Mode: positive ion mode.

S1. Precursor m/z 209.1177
57.0709	65	C4H9+
71.0501	9	C4H7O+
93.0705	10	C7H9+
95.0864	15	C7H11+
97.0656	8	C6H9O+
107.0858	16	C8H11+
109.0655	7	C7H9O+
109.1018	14	C8H13+
121.0656	14	C8H9O+ loss of C4H8O2
121.1015	31	C9H13+ loss of C3H4O3
123.0810	12	C8H11O+ loss of C4H6O2
125.0963	9	C8H13O+ loss of C4H4O2
131.0860	30	C10H11+ loss of C2H6O3
135.0809	100	C9H11O+ loss of C3H6O2
135.1168	11	C10H15+ loss of C2H2O3
139.0387	7	C7H7O3+ loss of C5H10
145.1013	9	C11H13+ loss of CH2O2 + H2O
149.0966	29	C10H13O+ loss of C2H4O2
149.1326	9
151.1121	8	C10H15O+ loss of C2H2O2
153.0310	7
153.0914	14	C9H13O2+ loss of C3H4O
163.1125	13	C11H15O+ loss of CH2O2
167.1432	8
179.2306	7
191.1065	14
191.1800	13
209.1169	32	C12H17O3+ precursor
What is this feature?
Composition C12H17O3+; not identified further. tR 16.9 min.

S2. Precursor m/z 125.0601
54.0347	37
55.0188	15	C3H3O+ loss of C4H6O
55.0552	28	C4H7+ loss of C3H2O2
69.0344	16	C4H5O+ loss of C3H4O
69.0707	29	C5H9+ loss of C2O2
77.9104	6
79.0187	6	C5H3O+ loss of C2H6O
79.0551	44	C6H7+ loss of CH2O2
81.0709	15	C6H9+ loss of CO2
83.0498	39	C5H7O+ loss of C2H2O
83.0860	8
91.0546	8
97.0291	14	C5H5O2+ loss of C2H4
97.0654	45	C6H9O+ loss of CO
107.0859	36
125.0601	100	C7H9O2+ precursor
What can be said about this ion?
Composition C7H9O2+; not identified further. tR 17.0 min.

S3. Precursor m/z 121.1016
77.0391	6	C6H5+ loss of C3H8
79.0550	22	C6H7+ loss of C3H6
91.0551	31	C7H7+ loss of C2H6
93.0706	100	C7H9+ loss of C2H4
95.0496	23
103.0548	11
105.0453	6
105.0701	8	C8H9+ loss of CH4
108.9856	6
121.1016	27	C9H13+ precursor
Best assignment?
Composition C9H13+; not identified further. tR 17.0 min.
Candidates for C9H14O [M+H-H2O]+, with the chance of each: 2-methylocta-3,5,7-trien-2-ol, C=CC=CC=CC(C)(C)O 0.06; nona-3,5,7-trien-2-ol, CC=CC=CC=CC(C)O 0.06; 2,6-dimethylhept-5-en-3-yn-2-ol, CC(C)=CC#CC(C)(C)O 0.04; not listed 0.84

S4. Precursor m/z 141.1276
55.0553	7	C4H7+ loss of C5H10O
57.0344	10	C3H5O+ loss of C6H12
57.0707	8	C4H9+ loss of C5H8O
58.0252	4
67.0550	25	C5H7+ loss of C4H10O
71.0498	10	C4H7O+ loss of C5H10
75.0303	5
81.0706	58	C6H9+ loss of C3H8O
83.0861	10	C6H11+ loss of C3H6O
85.0292	20
95.0499	26
95.0861	100	C7H11+ loss of C2H6O
97.0656	7	C6H9O+ loss of C3H8
99.0446	15
99.0809	21	C6H11O+ loss of C3H6
113.0965	5	C7H13O+ loss of C2H4
118.9678	5
123.0806	30
123.1175	21	C9H15+ loss of H2O
What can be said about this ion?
C9H17O+; most likely C9H16O as [M+H]+. No structure assigned. tR 17.0 min.

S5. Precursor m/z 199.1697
55.0552	36	C4H7+
57.0709	32	C4H9+
67.0552	15	C5H7+
69.0708	88	C5H9+
71.0499	6	C4H7O+
71.0865	27	C5H11+
81.0706	45	C6H9+
83.0863	100	C6H11+
85.0656	14	C5H9O+
85.1020	14	C6H13+
93.0706	30	C7H9+
95.0861	35	C7H11+
97.0655	31	C6H9O+
97.1019	89	C7H13+
101.0603	6	C5H9O2+ loss of C7H14
107.0861	56	C8H11+ loss of C4H12O2
109.1018	19	C8H13+ loss of C4H10O2
111.0810	34	C7H11O+ loss of C5H12O
111.1174	31	C8H15+ loss of C4H8O2
121.1017	47	C9H13+ loss of C3H10O2
123.0812	14
123.1175	15	C9H15+ loss of C3H8O2
125.0967	27	C8H13O+ loss of C4H10O
135.1169	21	C10H15+ loss of C2H8O2
139.1120	13	C9H15O+ loss of C3H8O
163.1486	96	C12H19+ loss of 2 H2O
181.1593	40	C12H21O+ loss of H2O
199.1700	13	C12H23O2+ precursor
Best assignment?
C12H23O2+; most likely C12H22O2 as [M+H]+. No structure assigned. tR 17.0 min.
Candidates for C12H22O2 [M+H]+, with the chance of each: 5-Dodecanolide, CCCCCCCC1CCCC(=O)O1 0.06; oct-7-enyl 2-methylpropanoate, C=CCCCCCCOC(=O)C(C)C 0.04; not listed 0.90

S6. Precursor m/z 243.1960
57.0708	3
67.0551	3
69.0708	5	C5H9+
71.0500	8	C4H7O+
71.0865	4	C5H11+
81.0707	9	C6H9+
83.0863	6	C6H11+
95.0862	13	C7H11+
97.1018	5	C7H13+
109.1018	11	C8H13+
123.1173	5	C9H15+
189.1641	6	C14H21+ loss of 3 H2O
197.1906	100	C13H25O+ loss of CH2O2
198.1942	3
225.1852	4
What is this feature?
Composition C14H27O3+; not identified further. This ion alone may not settle the call. tR 17.0 min.

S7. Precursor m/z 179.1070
57.0709	9	C4H9+
59.0501	30	C3H7O+
81.0705	6	C6H9+ loss of C5H6O2
91.0548	6	C7H7+ loss of C4H8O2
101.0482	7
105.0340	7	C7H5O+ loss of C4H10O
119.0859	14	C9H11+ loss of C2H4O2
121.0653	8	C8H9O+ loss of C3H6O
123.1179	7	C9H15+ loss of C2O2
137.0593	6
137.0971	16	C9H13O+ loss of C2H2O
161.0603	9
161.0964	30	C11H13O+ loss of H2O
161.1329	8
179.1070	100	C11H15O2+ precursor
What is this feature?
Composition C11H15O2+; not identified further. tR 17.0 min.

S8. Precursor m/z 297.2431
57.0709	34	C4H9+
67.0552	28	C5H7+
69.0707	20	C5H9+
71.0500	15	C4H7O+
71.0864	35	C5H11+
81.0343	48	C5H5O+
81.0707	58	C6H9+
83.0499	17	C5H7O+
83.0862	21	C6H11+
85.0655	21	C5H9O+
85.1018	19	C6H13+
93.0707	16	C7H9+
95.0498	89	C6H7O+
95.0862	100	C7H11+
97.0656	27	C6H9O+
97.1018	28	C7H13+
107.0861	22	C8H11+
109.0656	15	C7H9O+
109.1018	65	C8H13+
111.0811	19	C7H11O+
121.1015	24	C9H13+
123.1171	19	C9H15+
135.1172	17	C10H15+
139.0757	18	C8H11O2+
203.1798	14	C15H23+ loss of C3H10O3
221.1911	33	C15H25O+ loss of C3H8O2
279.2323	45	C18H31O2+ loss of H2O
283.0311	15
What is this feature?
Composition C18H33O3+; not identified further. tR 17.0 min.

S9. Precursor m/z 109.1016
53.0395	5	C4H5+ loss of C4H8
55.0552	6	C4H7+ loss of C4H6
67.0551	100	C5H7+ loss of C3H6
79.0551	14	C6H7+ loss of C2H6
81.0343	56
81.0705	49	C6H9+ loss of C2H4
87.0051	8
92.0498	7
109.1016	97	C8H13+ precursor
Which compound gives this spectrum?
Composition C8H13+; not identified further. tR 17.1 min.

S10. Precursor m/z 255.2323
55.0551	27	C4H7+
57.0708	72	C4H9+
67.0552	49	C5H7+
69.0708	77	C5H9+
71.0863	50	C5H11+
81.0706	80	C6H9+
83.0863	94	C6H11+
85.1020	27	C6H13+
93.0704	39	C7H9+
95.0861	100	C7H11+
97.0654	36	C6H9O+
97.1018	61	C7H13+
99.0810	20	C6H11O+
107.0867	41	C8H11+
109.1018	66	C8H13+
111.1176	23	C8H15+
121.1017	72	C9H13+
123.1177	35	C9H15+
125.0967	26	C8H13O+
135.1173	55	C10H15+
137.0967	21	C9H13O+
139.1120	19	C9H15O+
149.1331	42
151.1484	19	C11H19+
163.1487	23
197.1539	30	C12H21O2+ loss of C4H10
219.2115	25	C16H27+ loss of 2 H2O
255.2321	26	C16H31O2+ precursor
Identity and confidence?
Composition C16H31O2+; not identified further. tR 17.1 min.

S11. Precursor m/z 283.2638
55.0553	20	C4H7+
57.0709	37	C4H9+
67.0551	31	C5H7+
69.0708	54	C5H9+
71.0501	15	C4H7O+
71.0863	41	C5H11+
79.0552	7	C6H7+
81.0706	69	C6H9+
83.0501	15	C5H7O+
83.0863	58	C6H11+
85.1021	24	C6H13+
89.0604	82
93.0707	25	C7H9+
95.0862	100	C7H11+
97.0655	26	C6H9O+
97.1018	36	C7H13+
101.0607	20	C5H9O2+
107.0862	29	C8H11+
109.1017	50	C8H13+
111.0811	8	C7H11O+
111.1173	7	C8H15+
121.1015	33	C9H13+
123.1175	22	C9H15+
133.0863	31
135.1171	35	C10H15+
149.1329	27	C11H17+
265.2554	8
283.2638	63	C18H35O2+ precursor
Identity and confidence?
C18H35O2+; most likely C18H34O2 as [M+H]+. No structure assigned. tR 17.1 min.

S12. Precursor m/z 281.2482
57.0709	44	C4H9+
67.0551	25	C5H7+
69.0707	21	C5H9+
71.0864	44	C5H11+
81.0707	52	C6H9+
83.0863	41	C6H11+
85.0292	26	C4H5O2+
85.1020	30	C6H13+
93.0706	9	C7H9+
95.0862	85	C7H11+
97.0654	17	C6H9O+
97.1019	23	C7H13+
99.0447	100	C5H7O2+
107.0861	25	C8H11+
109.1017	50	C8H13+
121.1020	33	C9H13+
123.0810	10	C8H11O+
123.1174	23	C9H15+
127.0760	25	C7H11O2+
133.1016	11	C10H13+
135.1172	20	C10H15+
169.1590	20	C11H21O+
183.1747	25	C12H23O+ loss of C6H10O
205.1962	19	C15H25+ loss of C3H8O2
223.2069	11	C15H27O+ loss of C3H6O
239.2370	55	C16H31O+ loss of C2H2O
245.2272	30	C18H29+ loss of 2 H2O
281.2486	25	C18H33O2+ precursor
Which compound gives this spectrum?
Composition C18H33O2+; not identified further. tR 17.1 min.
Candidates for C18H32O2 [M+H]+, with the chance of each: octadec-9-ene-2,5-dione, CCCCCCCCC=CCCCC(=O)CCC(C)=O 0.06; not listed 0.94

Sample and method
Organism or sample type: Mus musculus
MS platform: Q-Exactive
Study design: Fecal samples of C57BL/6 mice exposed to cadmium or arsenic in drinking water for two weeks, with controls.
Sample: strain: C57BL/6; method: nanoLC Q-Exactive positive DDA; medium: drinking water; time: 2 weeks exposure; material: feces
Data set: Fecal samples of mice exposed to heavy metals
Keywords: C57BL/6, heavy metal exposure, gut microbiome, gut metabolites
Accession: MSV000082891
